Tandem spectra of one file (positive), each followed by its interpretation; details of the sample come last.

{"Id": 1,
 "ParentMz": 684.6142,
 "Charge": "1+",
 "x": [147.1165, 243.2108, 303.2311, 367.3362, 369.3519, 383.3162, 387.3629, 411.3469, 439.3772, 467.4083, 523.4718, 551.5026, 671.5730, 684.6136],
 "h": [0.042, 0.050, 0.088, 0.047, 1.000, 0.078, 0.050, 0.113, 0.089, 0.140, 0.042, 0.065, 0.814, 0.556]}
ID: Likely formula C41H78O6 ([M+NH4]+, ion C41H82NO6+). It comes off at 553 s.
Fragment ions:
  147.1165 C11H15+
  243.2108 C18H27+
  303.2311 C20H31O2+
  367.3362 C27H43+
  369.3519 C27H45+
  383.3162 C23H43O4+
  411.3469 C25H47O4+
  439.3772 C27H51O4+
  467.4083 C29H55O4+
  523.4718 C33H63O4+ (C8H19NO2 lost)
  551.5026 C35H67O4+ (C6H15NO2 lost)
  684.6136 C41H82NO6+ precursor

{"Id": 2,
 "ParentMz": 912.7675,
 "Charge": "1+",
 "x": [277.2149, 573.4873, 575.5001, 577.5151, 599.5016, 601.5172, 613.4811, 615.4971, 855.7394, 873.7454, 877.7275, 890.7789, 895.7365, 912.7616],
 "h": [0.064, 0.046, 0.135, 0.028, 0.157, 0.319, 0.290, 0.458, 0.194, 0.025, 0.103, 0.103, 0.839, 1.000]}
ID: The ion is C57H102NO7+. It comes off at 555 s.
Fragment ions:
  277.2149 C18H29O2+
  573.4873 C37H65O4+
  575.5001 C37H67O4+
  599.5016 C39H67O4+
  601.5172 C39H69O4+
  613.4811 C39H65O5+
  615.4971 C39H67O5+
  855.7394 C55H99O6+ (C2H3NO lost)
  877.7275 C57H97O6+ (H2O + NH3 lost)
  895.7365 C57H99O7+ (NH3 lost)
  912.7616 C57H102NO7+ precursor

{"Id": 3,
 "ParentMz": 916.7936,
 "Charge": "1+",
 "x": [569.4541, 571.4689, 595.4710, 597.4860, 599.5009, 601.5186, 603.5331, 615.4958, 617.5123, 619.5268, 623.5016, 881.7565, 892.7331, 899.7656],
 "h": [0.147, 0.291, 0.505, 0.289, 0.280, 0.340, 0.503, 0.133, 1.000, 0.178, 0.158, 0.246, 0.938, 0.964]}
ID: Likely formula C57H102O7 ([M+NH4]+, ion C57H106NO7+). It comes off at 586 s.
Fragment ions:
  571.4689 C37H63O4+
  599.5009 C39H67O4+
  601.5186 C39H69O4+
  603.5331 C39H71O4+
  615.4958 C39H67O5+
  617.5123 C39H69O5+
  619.5268 C39H71O5+
  881.7565 C57H101O6+ (H2O + NH3 lost)
  899.7656 C57H103O7+ (NH3 lost)

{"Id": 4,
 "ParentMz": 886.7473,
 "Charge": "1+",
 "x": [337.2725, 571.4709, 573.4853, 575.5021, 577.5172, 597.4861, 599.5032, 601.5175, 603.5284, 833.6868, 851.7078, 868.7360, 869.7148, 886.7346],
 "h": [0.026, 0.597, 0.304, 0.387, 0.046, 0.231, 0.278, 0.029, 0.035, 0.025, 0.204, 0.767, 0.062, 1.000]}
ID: The ion is C55H100NO7+. Likely class: Glycerolipids. It comes off at 590 s.
Fragment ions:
  571.4709 C37H63O4+
  573.4853 C37H65O4+
  575.5021 C37H67O4+
  577.5172 C37H69O4+
  597.4861 C39H65O4+
  599.5032 C39H67O4+
  851.7078 C55H95O6+ (H2O + NH3 lost)
  868.7360 C55H98NO6+ (H2O lost)

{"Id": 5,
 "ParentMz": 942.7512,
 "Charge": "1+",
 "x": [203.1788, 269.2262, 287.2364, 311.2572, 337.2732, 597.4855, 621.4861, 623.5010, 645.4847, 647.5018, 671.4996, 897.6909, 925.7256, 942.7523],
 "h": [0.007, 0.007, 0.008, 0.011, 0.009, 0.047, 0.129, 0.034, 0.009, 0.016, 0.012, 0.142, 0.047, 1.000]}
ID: [M+NH4]+ of TG 58:11, C61H96O6 (rule-based lipid annotation). It comes off at 591 s.
Fragment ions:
  203.1788 C15H23+
  269.2262 C20H29+
  287.2364 C20H31O+
  311.2572 C19H35O3+
  337.2732 C21H37O3+
  597.4855 C39H65O4+
  621.4861 C41H65O4+
  623.5010 C41H67O4+
  645.4847 C43H65O4+
  647.5018 C43H67O4+
  671.4996 C45H67O4+
  925.7256 C61H97O6+ (NH3 lost)
  942.7523 C61H100NO6+ precursor

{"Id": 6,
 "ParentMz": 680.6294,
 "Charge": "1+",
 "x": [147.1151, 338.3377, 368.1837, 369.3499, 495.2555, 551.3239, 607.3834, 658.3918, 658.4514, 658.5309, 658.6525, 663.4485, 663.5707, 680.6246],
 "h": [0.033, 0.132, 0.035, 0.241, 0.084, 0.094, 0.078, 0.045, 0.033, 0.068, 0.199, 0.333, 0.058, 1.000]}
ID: CE 19:2, C46H78O2, [M+NH4]+; cholesteryl ester by its class-specific fragments. It comes off at 592 s.
Fragment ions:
  369.3499 C27H45+

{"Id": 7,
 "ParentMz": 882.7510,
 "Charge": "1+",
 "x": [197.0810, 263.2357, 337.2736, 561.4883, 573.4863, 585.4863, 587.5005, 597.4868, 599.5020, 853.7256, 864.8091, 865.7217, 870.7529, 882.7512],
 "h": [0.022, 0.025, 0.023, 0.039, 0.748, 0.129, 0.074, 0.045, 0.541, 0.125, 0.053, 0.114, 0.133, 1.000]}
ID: [M+NH4]+ of TG 53:6, C56H96O6 (rule-based lipid annotation). It comes off at 600 s.
Fragment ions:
  561.4883 C36H65O4+
  573.4863 C37H65O4+
  585.4863 C38H65O4+
  587.5005 C38H67O4+
  597.4868 C39H65O4+
  599.5020 C39H67O4+
  853.7256 C55H97O6+ (CH3N lost)
  882.7512 C56H100NO6+ precursor

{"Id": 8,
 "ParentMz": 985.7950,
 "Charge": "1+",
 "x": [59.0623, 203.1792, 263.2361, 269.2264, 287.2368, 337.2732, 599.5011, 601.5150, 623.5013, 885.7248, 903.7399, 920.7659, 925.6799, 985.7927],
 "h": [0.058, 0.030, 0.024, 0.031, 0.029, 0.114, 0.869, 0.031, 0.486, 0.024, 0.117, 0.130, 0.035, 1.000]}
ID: The ion is C63H105N2O6+. Another ion of the same compound would help confirm this. It comes off at 602 s.
Fragment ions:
  337.2732 C21H37O3+
  903.7399 C59H99O6+ (C4H6N2 lost)
  920.7659 C59H102NO6+ (C4H3N lost)
  985.7927 C63H105N2O6+ precursor

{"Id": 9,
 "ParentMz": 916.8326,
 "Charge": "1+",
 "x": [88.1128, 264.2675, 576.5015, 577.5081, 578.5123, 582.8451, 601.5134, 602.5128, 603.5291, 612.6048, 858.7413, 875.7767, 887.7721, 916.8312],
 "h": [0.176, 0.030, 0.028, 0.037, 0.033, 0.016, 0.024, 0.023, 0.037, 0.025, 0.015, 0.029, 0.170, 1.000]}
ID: The ion is C58H110NO6+. It comes off at 615 s.
Fragment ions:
  264.2675 C18H34N+
  577.5081 C36H67NO4+•
  578.5123 C36H68NO4+
  602.5128 C38H68NO4+
  916.8312 C58H110NO6+ precursor

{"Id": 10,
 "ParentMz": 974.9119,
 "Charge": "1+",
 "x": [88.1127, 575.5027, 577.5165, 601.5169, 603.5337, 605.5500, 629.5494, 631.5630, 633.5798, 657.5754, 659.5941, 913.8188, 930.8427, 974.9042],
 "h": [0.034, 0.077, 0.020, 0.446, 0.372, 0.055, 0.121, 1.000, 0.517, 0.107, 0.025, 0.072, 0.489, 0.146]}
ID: Best ion formula, uncertain: C62H120NO6+. It comes off at 657 s.
Fragment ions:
  575.5027 C37H67O4+
  603.5337 C39H71O4+
  605.5500 C39H73O4+
  631.5630 C41H75O4+
  633.5798 C41H77O4+
  974.9042 C62H120NO6+ precursor

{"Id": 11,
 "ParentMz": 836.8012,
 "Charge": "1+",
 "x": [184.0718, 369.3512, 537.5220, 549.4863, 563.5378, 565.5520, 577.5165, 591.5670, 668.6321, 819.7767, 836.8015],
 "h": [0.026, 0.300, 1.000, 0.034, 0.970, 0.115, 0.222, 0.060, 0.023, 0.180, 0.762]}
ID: Best ion formula, uncertain: C53H106NO5+. It comes off at 661 s.
Fragment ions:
  369.3512 C27H45+
  537.5220 C35H69O3+
  563.5378 C37H71O3+
  819.7767 C53H103O5+ (NH3 lost)
  836.8015 C53H106NO5+ precursor

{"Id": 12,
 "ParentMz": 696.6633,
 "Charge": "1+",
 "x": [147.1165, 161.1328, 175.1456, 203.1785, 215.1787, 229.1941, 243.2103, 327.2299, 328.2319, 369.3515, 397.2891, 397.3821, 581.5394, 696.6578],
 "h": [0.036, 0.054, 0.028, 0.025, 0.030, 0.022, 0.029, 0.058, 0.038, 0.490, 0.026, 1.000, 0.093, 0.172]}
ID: [M+NH4]+ of C47H82O2: SE 29:1/18:1, CCCCCCCCC=CCCCCCCCC(=O)OC1CCC2(C)C(=CCC3C2CCC2(C)C(C(C)CCC(CC)C(C)C)CCC32)C1, or an isomer much like it. It comes off at 681 s.
Fragment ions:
  161.1328 C12H17+
  327.2299 C22H31O2+
  369.3515 C27H45+
  397.3821 C29H49+
  696.6578 C47H86NO2+ precursor
Candidates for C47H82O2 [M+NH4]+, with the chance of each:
  0.28 SE 29:1/18:1, CCCCCCCCC=CCCCCCCCC(=O)OC1CCC2(C)C(=CCC3C2CCC2(C)C(C(C)CCC(CC)C(C)C)CCC32)C1
  0.72 other

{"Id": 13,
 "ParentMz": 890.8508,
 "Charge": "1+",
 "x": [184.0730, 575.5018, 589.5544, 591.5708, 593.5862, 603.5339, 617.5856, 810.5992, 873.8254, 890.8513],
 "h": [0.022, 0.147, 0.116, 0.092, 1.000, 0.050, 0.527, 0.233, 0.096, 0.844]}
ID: Best ion formula, uncertain: C57H112NO5+. It comes off at 681 s.
Fragment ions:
  589.5544 C39H73O3+
  591.5708 C39H75O3+
  593.5862 C39H77O3+
  617.5856 C41H77O3+
  873.8254 C57H109O5+ (NH3 lost)
  890.8513 C57H112NO5+ precursor

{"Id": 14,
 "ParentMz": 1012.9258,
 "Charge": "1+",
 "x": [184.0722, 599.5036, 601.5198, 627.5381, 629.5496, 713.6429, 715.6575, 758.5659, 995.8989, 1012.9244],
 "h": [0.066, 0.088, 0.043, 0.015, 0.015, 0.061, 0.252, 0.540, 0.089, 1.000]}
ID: triacylglycerol; TG 62:4; C65H118O6; [M+NH4]+. It comes off at 688 s.
Fragment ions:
  599.5036 C39H67O4+
  601.5198 C39H69O4+
  713.6429 C47H85O4+
  715.6575 C47H87O4+
  995.8989 C65H119O6+ (NH3 lost)
  1012.9244 C65H122NO6+ precursor

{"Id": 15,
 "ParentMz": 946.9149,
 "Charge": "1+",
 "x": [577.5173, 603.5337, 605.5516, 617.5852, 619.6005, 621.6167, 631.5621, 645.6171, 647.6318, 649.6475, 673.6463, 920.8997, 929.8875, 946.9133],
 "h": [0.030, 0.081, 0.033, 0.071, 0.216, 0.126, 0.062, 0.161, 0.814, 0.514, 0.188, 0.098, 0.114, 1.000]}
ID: Best ion formula, uncertain: C61H120NO5+. It comes off at 714 s.
Fragment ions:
  605.5516 C39H73O4+
  617.5852 C41H77O3+
  619.6005 C41H79O3+
  621.6167 C41H81O3+
  645.6171 C43H81O3+
  647.6318 C43H83O3+
  649.6475 C43H85O3+
  673.6463 C45H85O3+
  920.8997 C59H118NO5+ (C2H2 lost)
  929.8875 C61H117O5+ (NH3 lost)
  946.9133 C61H120NO5+ precursor

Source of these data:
Sample: run type: pooled QC
Project: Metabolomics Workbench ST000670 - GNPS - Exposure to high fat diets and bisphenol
